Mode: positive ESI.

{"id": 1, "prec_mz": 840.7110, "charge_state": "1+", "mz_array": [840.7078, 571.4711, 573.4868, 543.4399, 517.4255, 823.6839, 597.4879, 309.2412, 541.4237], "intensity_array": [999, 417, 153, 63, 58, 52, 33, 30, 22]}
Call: Level 3: TG 50:6 | C53H90O6 | [M+NH4]+. Only the total of carbons and double bonds is known. Retention 9.8 min.
Peak assignments: m/z 840.7078 precursor | m/z 823.6839 C53H91O6+ (loss of NH3) | m/z 597.4879 C39H65O4+ | m/z 573.4868 C37H65O4+ | m/z 571.4711 C37H63O4+ | m/z 543.4399 C35H59O4+ | m/z 541.4237 C35H57O4+ | m/z 517.4255 C33H57O4+ | m/z 309.2412 C19H33O3+

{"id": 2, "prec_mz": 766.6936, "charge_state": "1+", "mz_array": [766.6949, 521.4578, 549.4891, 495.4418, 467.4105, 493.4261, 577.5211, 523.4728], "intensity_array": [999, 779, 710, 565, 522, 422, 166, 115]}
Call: Lipid: TG 44:1 (C47H88O6, [M+NH4]+). Sum composition; the individual chains are not resolved. Retention 9.8 min.
Peak assignments: m/z 766.6949 precursor | m/z 577.5211 C37H69O4+ | m/z 549.4891 C35H65O4+ | m/z 523.4728 C33H63O4+ | m/z 521.4578 C33H61O4+ | m/z 495.4418 C31H59O4+ | m/z 493.4261 C31H57O4+ | m/z 467.4105 C29H55O4+

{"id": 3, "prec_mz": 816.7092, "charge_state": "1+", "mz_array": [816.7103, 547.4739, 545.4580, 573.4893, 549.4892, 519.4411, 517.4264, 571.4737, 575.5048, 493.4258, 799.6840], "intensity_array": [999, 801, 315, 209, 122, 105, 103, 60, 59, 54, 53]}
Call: triacylglycerol; TG 48:4; C51H90O6; [M+NH4]+. Retention 9.8 min.
Peak assignments: m/z 816.7103 precursor | m/z 799.6840 C51H91O6+ (loss of NH3) | m/z 575.5048 C37H67O4+ | m/z 573.4893 C37H65O4+ | m/z 571.4737 C37H63O4+ | m/z 549.4892 C35H65O4+ | m/z 547.4739 C35H63O4+ | m/z 545.4580 C35H61O4+ | m/z 519.4411 C33H59O4+ | m/z 517.4264 C33H57O4+ | m/z 493.4258 C31H57O4+

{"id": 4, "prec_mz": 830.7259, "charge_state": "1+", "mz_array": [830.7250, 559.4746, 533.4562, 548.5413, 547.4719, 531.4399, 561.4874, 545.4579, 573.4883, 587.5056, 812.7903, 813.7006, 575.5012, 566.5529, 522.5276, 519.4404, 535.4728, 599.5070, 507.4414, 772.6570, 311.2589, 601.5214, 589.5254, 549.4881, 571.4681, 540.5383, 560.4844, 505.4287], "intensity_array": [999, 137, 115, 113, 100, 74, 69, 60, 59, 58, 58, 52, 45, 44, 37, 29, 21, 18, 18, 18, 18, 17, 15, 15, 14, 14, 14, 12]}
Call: The ion is C52H96NO6+. Class: Glycerolipids. Estimated probability 0.97. Retention 9.8 min.
Peak assignments: m/z 830.7250 precursor | m/z 813.7006 C52H93O6+ (loss of NH3) | m/z 772.6570 C49H88O6+• | m/z 601.5214 C39H69O4+ | m/z 599.5070 C39H67O4+ | m/z 587.5056 C38H67O4+ | m/z 575.5012 C37H67O4+ | m/z 573.4883 C37H65O4+ | m/z 571.4681 C37H63O4+ | m/z 566.5529 C36H72NO3+ | m/z 561.4874 C36H65O4+ | m/z 560.4844 C32H66NO6+ | m/z 559.4746 C36H63O4+ | m/z 549.4881 C35H65O4+ | m/z 548.5413 C36H70NO2+ | m/z 547.4719 C35H63O4+ | m/z 545.4579 C35H61O4+ | m/z 540.5383 C34H70NO3+ | m/z 535.4728 C34H63O4+ | m/z 533.4562 C34H61O4+ | m/z 531.4399 C34H59O4+ | m/z 522.5276 C34H68NO2+ | m/z 519.4404 C33H59O4+ | m/z 507.4414 C32H59O4+ | m/z 311.2589 C19H35O3+

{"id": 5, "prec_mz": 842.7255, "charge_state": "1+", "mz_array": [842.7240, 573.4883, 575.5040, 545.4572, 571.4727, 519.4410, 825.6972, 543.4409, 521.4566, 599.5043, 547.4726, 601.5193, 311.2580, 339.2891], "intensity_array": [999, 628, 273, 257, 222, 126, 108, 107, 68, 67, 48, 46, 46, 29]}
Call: Level 3: TG 50:5 | C53H92O6 | [M+NH4]+. Retention 9.9 min.
Peak assignments: m/z 842.7240 precursor | m/z 825.6972 C53H93O6+ (loss of NH3) | m/z 601.5193 C39H69O4+ | m/z 599.5043 C39H67O4+ | m/z 575.5040 C37H67O4+ | m/z 573.4883 C37H65O4+ | m/z 571.4727 C37H63O4+ | m/z 547.4726 C35H63O4+ | m/z 545.4572 C35H61O4+ | m/z 543.4409 C35H59O4+ | m/z 521.4566 C33H61O4+ | m/z 519.4410 C33H59O4+ | m/z 339.2891 C21H39O3+ | m/z 311.2580 C19H35O3+

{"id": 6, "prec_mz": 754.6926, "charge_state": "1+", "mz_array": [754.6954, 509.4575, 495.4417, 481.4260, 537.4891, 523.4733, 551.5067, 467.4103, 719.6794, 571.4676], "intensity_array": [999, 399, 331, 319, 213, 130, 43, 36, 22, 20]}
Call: [M+NH4]+ of TG 43:0, C46H88O6 (rule-based lipid annotation). Sum composition; the individual chains are not resolved. Retention 9.9 min.
Peak assignments: m/z 754.6954 precursor | m/z 551.5067 C35H67O4+ | m/z 537.4891 C34H65O4+ | m/z 523.4733 C33H63O4+ | m/z 509.4575 C32H61O4+ | m/z 495.4417 C31H59O4+ | m/z 481.4260 C30H57O4+ | m/z 467.4103 C29H55O4+

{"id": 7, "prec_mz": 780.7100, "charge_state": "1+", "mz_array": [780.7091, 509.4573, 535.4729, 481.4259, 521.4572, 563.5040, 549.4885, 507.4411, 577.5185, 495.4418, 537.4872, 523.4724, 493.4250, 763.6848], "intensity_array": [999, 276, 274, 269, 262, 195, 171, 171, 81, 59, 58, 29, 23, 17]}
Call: [M+NH4]+ of TG 45:1, C48H90O6 (rule-based lipid annotation). Only the total of carbons and double bonds is known. Retention 9.9 min.
Peak assignments: m/z 780.7091 precursor | m/z 763.6848 C48H91O6+ (loss of NH3) | m/z 577.5185 C37H69O4+ | m/z 563.5040 C36H67O4+ | m/z 549.4885 C35H65O4+ | m/z 537.4872 C34H65O4+ | m/z 535.4729 C34H63O4+ | m/z 523.4724 C33H63O4+ | m/z 521.4572 C33H61O4+ | m/z 509.4573 C32H61O4+ | m/z 507.4411 C32H59O4+ | m/z 495.4418 C31H59O4+ | m/z 493.4250 C31H57O4+ | m/z 481.4259 C30H57O4+

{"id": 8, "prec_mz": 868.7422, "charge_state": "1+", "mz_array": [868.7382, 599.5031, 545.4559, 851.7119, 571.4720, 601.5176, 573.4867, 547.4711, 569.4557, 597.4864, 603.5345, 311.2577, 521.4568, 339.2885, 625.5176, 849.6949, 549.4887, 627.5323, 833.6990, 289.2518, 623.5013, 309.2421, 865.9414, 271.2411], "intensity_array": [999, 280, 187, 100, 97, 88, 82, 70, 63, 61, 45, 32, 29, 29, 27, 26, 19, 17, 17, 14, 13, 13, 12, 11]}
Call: Level 3: TG 52:6 | C55H94O6 | [M+NH4]+. Sum composition; the individual chains are not resolved. Retention 9.9 min.
Peak assignments: m/z 868.7382 precursor | m/z 851.7119 C55H95O6+ (loss of NH3) | m/z 833.6990 C55H93O5+ (loss of H2O + NH3) | m/z 627.5323 C41H71O4+ | m/z 625.5176 C41H69O4+ | m/z 623.5013 C41H67O4+ | m/z 603.5345 C39H71O4+ | m/z 601.5176 C39H69O4+ | m/z 599.5031 C39H67O4+ | m/z 597.4864 C39H65O4+ | m/z 573.4867 C37H65O4+ | m/z 571.4720 C37H63O4+ | m/z 569.4557 C37H61O4+ | m/z 549.4887 C35H65O4+ | m/z 547.4711 C35H63O4+ | m/z 545.4559 C35H61O4+ | m/z 521.4568 C33H61O4+ | m/z 339.2885 C21H39O3+ | m/z 311.2577 C19H35O3+ | m/z 309.2421 C19H33O3+ | m/z 289.2518 C20H33O+ | m/z 271.2411 C20H31+

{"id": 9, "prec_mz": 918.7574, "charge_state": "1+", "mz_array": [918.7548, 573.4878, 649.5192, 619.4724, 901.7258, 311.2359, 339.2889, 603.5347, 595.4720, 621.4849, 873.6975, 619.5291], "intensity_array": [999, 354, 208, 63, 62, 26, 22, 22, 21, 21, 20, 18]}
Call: Level 3: TG 56:9 | C59H96O6 | [M+NH4]+. Only the total of carbons and double bonds is known. Retention 9.9 min.
Peak assignments: m/z 918.7548 precursor | m/z 901.7258 C59H97O6+ (loss of NH3) | m/z 873.6975 C57H93O6+ (loss of C2H7N) | m/z 649.5192 C43H69O4+ | m/z 621.4849 C41H65O4+ | m/z 619.5291 C39H71O5+ | m/z 619.4724 C41H63O4+ | m/z 603.5347 C39H71O4+ | m/z 595.4720 C39H63O4+ | m/z 573.4878 C37H65O4+ | m/z 339.2889 C21H39O3+ | m/z 311.2359 C22H31O+

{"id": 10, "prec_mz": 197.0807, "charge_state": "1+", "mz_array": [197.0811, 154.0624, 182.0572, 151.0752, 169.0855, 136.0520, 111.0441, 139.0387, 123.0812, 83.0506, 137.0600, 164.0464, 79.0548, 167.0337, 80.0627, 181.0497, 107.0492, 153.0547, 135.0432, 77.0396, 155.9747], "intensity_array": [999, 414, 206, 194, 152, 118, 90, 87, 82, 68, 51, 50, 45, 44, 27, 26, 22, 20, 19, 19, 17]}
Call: The ion is C10H13O4+. Estimated probability 1.00. Retention 10.0 min.
Peak assignments: m/z 197.0811 precursor | m/z 182.0572 C9H10O4+• | m/z 181.0497 C9H9O4+ (loss of CH4) | m/z 169.0855 C9H13O3+ (loss of CO) | m/z 167.0337 C8H7O4+ (loss of C2H6) | m/z 164.0464 C9H8O3+• | m/z 154.0624 C8H10O3+• | m/z 153.0547 C8H9O3+ (loss of C2H4O) | m/z 151.0752 C9H11O2+ (loss of CH2O2) | m/z 139.0387 C7H7O3+ (loss of C3H6O) | m/z 137.0600 C8H9O2+ (loss of C2H4O2) | m/z 136.0520 C8H8O2+• | m/z 135.0432 C8H7O2+ (loss of C2H6O2) | m/z 123.0812 C8H11O+ (loss of C2H2O3) | m/z 111.0441 C6H7O2+ (loss of C4H6O2) | m/z 107.0492 C7H7O+ (loss of C3H6O3) | m/z 79.0548 C6H7+ | m/z 77.0396 C6H5+

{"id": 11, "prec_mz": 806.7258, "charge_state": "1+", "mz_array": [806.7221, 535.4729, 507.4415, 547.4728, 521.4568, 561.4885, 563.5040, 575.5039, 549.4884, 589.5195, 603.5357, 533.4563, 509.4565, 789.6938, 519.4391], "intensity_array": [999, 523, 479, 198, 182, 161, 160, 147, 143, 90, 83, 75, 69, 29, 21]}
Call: [M+NH4]+ of TG 47:2, C50H92O6 (rule-based lipid annotation). Sum composition; the individual chains are not resolved. Retention 10.0 min.
Peak assignments: m/z 806.7221 precursor | m/z 789.6938 C50H93O6+ (loss of NH3) | m/z 603.5357 C39H71O4+ | m/z 589.5195 C38H69O4+ | m/z 575.5039 C37H67O4+ | m/z 563.5040 C36H67O4+ | m/z 561.4885 C36H65O4+ | m/z 549.4884 C35H65O4+ | m/z 547.4728 C35H63O4+ | m/z 535.4729 C34H63O4+ | m/z 533.4563 C34H61O4+ | m/z 521.4568 C33H61O4+ | m/z 519.4391 C33H59O4+ | m/z 509.4565 C32H61O4+ | m/z 507.4415 C32H59O4+

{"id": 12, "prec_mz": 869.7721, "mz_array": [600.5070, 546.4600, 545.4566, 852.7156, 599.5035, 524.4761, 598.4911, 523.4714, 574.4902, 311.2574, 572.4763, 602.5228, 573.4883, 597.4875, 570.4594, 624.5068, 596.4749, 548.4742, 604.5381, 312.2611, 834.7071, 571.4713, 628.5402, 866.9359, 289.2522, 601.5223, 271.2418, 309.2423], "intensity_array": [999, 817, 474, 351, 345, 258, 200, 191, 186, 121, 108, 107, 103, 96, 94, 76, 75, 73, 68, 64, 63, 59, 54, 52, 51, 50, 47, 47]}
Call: Not annotated. Retention 10.0 min.

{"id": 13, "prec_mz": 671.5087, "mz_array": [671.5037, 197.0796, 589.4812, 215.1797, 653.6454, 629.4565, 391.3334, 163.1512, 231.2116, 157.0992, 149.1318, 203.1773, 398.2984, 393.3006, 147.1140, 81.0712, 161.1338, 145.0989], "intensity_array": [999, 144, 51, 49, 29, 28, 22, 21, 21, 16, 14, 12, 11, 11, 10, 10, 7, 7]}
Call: Unassigned. Retention 10.0 min.

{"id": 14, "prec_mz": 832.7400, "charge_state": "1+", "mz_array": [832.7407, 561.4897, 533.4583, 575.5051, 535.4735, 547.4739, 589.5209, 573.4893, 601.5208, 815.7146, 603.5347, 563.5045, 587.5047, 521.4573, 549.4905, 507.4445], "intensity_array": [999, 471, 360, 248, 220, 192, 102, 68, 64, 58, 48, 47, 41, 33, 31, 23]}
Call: Level 3: TG 49:3 | C52H94O6 | [M+NH4]+. Sum composition; the individual chains are not resolved. Retention 10.0 min.
Peak assignments: m/z 832.7407 precursor | m/z 815.7146 C52H95O6+ (loss of NH3) | m/z 603.5347 C39H71O4+ | m/z 601.5208 C39H69O4+ | m/z 589.5209 C38H69O4+ | m/z 587.5047 C38H67O4+ | m/z 575.5051 C37H67O4+ | m/z 573.4893 C37H65O4+ | m/z 563.5045 C36H67O4+ | m/z 561.4897 C36H65O4+ | m/z 549.4905 C35H65O4+ | m/z 547.4739 C35H63O4+ | m/z 535.4735 C34H63O4+ | m/z 533.4583 C34H61O4+ | m/z 521.4573 C33H61O4+

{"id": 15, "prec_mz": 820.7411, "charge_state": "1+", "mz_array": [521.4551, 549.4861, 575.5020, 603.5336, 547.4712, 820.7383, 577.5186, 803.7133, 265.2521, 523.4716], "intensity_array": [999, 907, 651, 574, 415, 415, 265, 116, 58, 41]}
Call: Lipid: TG 48:2 (C51H94O6, [M+NH4]+). Retention 10.1 min.
Peak assignments: m/z 820.7383 precursor | m/z 803.7133 C51H95O6+ (loss of NH3) | m/z 603.5336 C39H71O4+ | m/z 577.5186 C37H69O4+ | m/z 575.5020 C37H67O4+ | m/z 549.4861 C35H65O4+ | m/z 547.4712 C35H63O4+ | m/z 523.4716 C33H63O4+ | m/z 521.4551 C33H61O4+ | m/z 265.2521 C18H33O+

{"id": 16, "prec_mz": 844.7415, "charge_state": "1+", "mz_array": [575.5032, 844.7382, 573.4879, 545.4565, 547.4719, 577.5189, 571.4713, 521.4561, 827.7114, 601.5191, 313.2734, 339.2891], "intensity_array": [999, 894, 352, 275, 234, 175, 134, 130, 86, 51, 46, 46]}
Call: [M+NH4]+ of TG 50:4, C53H94O6 (rule-based lipid annotation). Only the total of carbons and double bonds is known. Retention 10.1 min.
Peak assignments: m/z 844.7382 precursor | m/z 827.7114 C53H95O6+ (loss of NH3) | m/z 601.5191 C39H69O4+ | m/z 577.5189 C37H69O4+ | m/z 575.5032 C37H67O4+ | m/z 573.4879 C37H65O4+ | m/z 571.4713 C37H63O4+ | m/z 547.4719 C35H63O4+ | m/z 545.4565 C35H61O4+ | m/z 521.4561 C33H61O4+ | m/z 339.2891 C21H39O3+ | m/z 313.2734 C19H37O3+

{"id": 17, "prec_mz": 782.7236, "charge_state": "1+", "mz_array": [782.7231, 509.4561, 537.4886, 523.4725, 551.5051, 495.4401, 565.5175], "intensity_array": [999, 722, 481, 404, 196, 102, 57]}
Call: [M+NH4]+ of TG 45:0, C48H92O6 (rule-based lipid annotation). Only the total of carbons and double bonds is known. Retention 10.1 min.
Peak assignments: m/z 782.7231 precursor | m/z 565.5175 C36H69O4+ | m/z 551.5051 C35H67O4+ | m/z 537.4886 C34H65O4+ | m/z 523.4725 C33H63O4+ | m/z 509.4561 C32H61O4+ | m/z 495.4401 C31H59O4+

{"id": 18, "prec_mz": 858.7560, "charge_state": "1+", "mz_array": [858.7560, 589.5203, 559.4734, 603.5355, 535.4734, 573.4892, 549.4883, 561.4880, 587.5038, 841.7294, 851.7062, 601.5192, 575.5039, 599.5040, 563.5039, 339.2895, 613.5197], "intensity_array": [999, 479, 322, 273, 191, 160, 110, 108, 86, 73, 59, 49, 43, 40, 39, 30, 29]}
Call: [M+NH4]+ of TG 51:4, C54H96O6 (rule-based lipid annotation). Retention 10.1 min.
Peak assignments: m/z 858.7560 precursor | m/z 841.7294 C54H97O6+ (loss of NH3) | m/z 613.5197 C40H69O4+ | m/z 603.5355 C39H71O4+ | m/z 601.5192 C39H69O4+ | m/z 599.5040 C39H67O4+ | m/z 589.5203 C38H69O4+ | m/z 587.5038 C38H67O4+ | m/z 575.5039 C37H67O4+ | m/z 573.4892 C37H65O4+ | m/z 563.5039 C36H67O4+ | m/z 561.4880 C36H65O4+ | m/z 559.4734 C36H63O4+ | m/z 549.4883 C35H65O4+ | m/z 535.4734 C34H63O4+ | m/z 339.2895 C21H39O3+

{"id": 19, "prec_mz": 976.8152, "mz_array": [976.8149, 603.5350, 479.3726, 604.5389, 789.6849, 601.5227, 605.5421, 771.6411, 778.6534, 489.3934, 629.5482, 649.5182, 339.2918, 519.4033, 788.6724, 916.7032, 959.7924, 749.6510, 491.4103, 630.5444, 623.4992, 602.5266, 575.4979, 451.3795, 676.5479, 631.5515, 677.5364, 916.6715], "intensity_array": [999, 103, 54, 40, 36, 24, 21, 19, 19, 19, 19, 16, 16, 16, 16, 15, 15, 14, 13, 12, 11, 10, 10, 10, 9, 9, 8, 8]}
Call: No confident match or formula. Retention 10.2 min.

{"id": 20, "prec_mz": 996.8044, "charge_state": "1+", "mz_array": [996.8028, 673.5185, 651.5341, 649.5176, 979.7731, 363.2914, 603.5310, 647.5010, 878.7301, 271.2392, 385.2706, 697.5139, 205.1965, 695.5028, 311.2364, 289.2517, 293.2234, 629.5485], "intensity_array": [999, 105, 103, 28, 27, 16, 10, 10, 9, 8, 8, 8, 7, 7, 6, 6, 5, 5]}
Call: Level 3: TG 62:12 | C65H102O6 | [M+NH4]+. Only the total of carbons and double bonds is known. Retention 10.2 min.
Peak assignments: m/z 996.8028 precursor | m/z 979.7731 C65H103O6+ (loss of NH3) | m/z 697.5139 C47H69O4+ | m/z 695.5028 C47H67O4+ | m/z 673.5185 C45H69O4+ | m/z 651.5341 C43H71O4+ | m/z 649.5176 C43H69O4+ | m/z 647.5010 C43H67O4+ | m/z 629.5485 C41H73O4+ | m/z 603.5310 C39H71O4+ | m/z 385.2706 C25H37O3+ | m/z 311.2364 C22H31O+ | m/z 289.2517 C20H33O+

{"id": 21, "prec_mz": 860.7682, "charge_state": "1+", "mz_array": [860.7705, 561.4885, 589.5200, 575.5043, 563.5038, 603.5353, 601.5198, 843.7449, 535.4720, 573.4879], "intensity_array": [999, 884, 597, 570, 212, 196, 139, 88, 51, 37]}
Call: Lipid: TG 51:3 (C54H98O6, [M+NH4]+). Retention 10.2 min.
Peak assignments: m/z 860.7705 precursor | m/z 843.7449 C54H99O6+ (loss of NH3) | m/z 603.5353 C39H71O4+ | m/z 601.5198 C39H69O4+ | m/z 589.5200 C38H69O4+ | m/z 575.5043 C37H67O4+ | m/z 573.4879 C37H65O4+ | m/z 563.5038 C36H67O4+ | m/z 561.4885 C36H65O4+ | m/z 535.4720 C34H63O4+

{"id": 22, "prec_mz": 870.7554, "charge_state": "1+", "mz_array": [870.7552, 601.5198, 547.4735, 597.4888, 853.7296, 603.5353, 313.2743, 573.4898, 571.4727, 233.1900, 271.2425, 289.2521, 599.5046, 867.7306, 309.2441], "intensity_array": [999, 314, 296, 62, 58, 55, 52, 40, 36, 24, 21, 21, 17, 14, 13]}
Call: Lipid: TG 52:5 (C55H96O6, [M+NH4]+). Only the total of carbons and double bonds is known. Retention 10.2 min.
Peak assignments: m/z 870.7552 precursor | m/z 853.7296 C55H97O6+ (loss of NH3) | m/z 603.5353 C39H71O4+ | m/z 601.5198 C39H69O4+ | m/z 599.5046 C39H67O4+ | m/z 597.4888 C39H65O4+ | m/z 573.4898 C37H65O4+ | m/z 571.4727 C37H63O4+ | m/z 547.4735 C35H63O4+ | m/z 313.2743 C19H37O3+ | m/z 289.2521 C20H33O+ | m/z 271.2425 C20H31+ | m/z 233.1900 C16H25O+

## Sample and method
Species: Homo sapiens
Method: QTOF positive mode
Dose: 200 uM
Medium: delipidated serum DMEM
Strain: Huh7 Lok cell line
Treatment: oleic acid
Material: cells
Genotype: GCKR P446L variant overexpression
Time: 24 h
Study: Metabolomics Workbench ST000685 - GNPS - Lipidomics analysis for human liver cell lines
